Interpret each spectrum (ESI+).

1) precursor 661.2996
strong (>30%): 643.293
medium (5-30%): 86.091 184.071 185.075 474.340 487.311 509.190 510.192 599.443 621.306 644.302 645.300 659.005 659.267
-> Formula C36H44ClF3N2O4 ([M+H]+), rings plus double bonds: 14. No structure assigned. RT 582 s.
Annotated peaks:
644.302 C36H44ClF3N2O3+•
643.293 C36H43ClF3N2O3+ (H2O lost)
509.190 C30H31ClFO4+

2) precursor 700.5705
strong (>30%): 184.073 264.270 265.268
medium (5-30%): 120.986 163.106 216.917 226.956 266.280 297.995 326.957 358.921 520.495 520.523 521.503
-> Fragments are those of a hexosylceramide. Mass fits HexCer 18:1;O2/16:0, C40H77NO8, as [M+H]+. RT 655 s.
Annotated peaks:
264.270 C18H34N+

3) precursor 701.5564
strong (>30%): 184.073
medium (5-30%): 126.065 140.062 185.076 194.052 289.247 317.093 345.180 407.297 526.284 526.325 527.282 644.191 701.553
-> [M+H]+ of SM 34:2;O2, C39H77N2O6P (rule-based lipid annotation). RT 436 s.
Annotated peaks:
701.553 precursor
289.247 C15H33N2O3+

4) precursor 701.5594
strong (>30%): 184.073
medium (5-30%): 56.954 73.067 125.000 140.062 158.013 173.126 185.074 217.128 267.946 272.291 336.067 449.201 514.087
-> SM 34:2;O2, C39H77N2O6P, [M+H]+; sphingomyelin by its class-specific fragments. Sum composition; the individual chains are not resolved. RT 392 s.
Annotated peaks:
158.013 C6H7O3P+•
125.000 C2H6O4P+

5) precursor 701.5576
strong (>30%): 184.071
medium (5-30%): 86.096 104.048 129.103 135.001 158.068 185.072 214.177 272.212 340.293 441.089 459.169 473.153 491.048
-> [M+H]+ of SM 34:2;O2, C39H77N2O6P (rule-based lipid annotation). RT 373 s.
Annotated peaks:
129.103 C6H13N2O+
86.096 C5H12N+

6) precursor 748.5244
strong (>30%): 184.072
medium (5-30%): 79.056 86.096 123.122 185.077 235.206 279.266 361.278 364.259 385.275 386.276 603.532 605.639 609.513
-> Ion formula probably C43H75NO7P+. Likely class: Glycerophospholipids. RT 490 s.
Annotated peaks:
603.532 C39H71O4+
385.275 C25H37O3+
364.259 C18H39NO4P+
361.278 C26H35N+•
235.206 C16H27O+
86.096 C5H12N+

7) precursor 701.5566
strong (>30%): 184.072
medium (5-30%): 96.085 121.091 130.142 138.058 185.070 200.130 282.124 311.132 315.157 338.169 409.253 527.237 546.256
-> Level 3: SM 34:2;O2 | C39H77N2O6P | [M+H]+. RT 387 s.
Annotated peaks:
282.124 C14H21NO3P+
185.070 C11H9N2O+

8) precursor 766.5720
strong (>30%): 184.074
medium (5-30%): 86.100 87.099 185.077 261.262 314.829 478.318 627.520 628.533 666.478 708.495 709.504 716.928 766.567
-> Ion formula C44H81NO7P+; adduct and structure open. Likely class: Glycerophospholipids. RT 800 s.
Annotated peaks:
766.567 precursor
709.504 C40H72NO7P+•
708.495 C40H71NO7P+ (C4H10 lost)
666.478 C42H67O4P+•
628.533 C40H70NO4+

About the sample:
Organism: Homo sapiens
Mass spectrometer: maXis
Material: sputum
Method: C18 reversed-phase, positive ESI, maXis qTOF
Project: Cross Sectional CF Sputum Samples
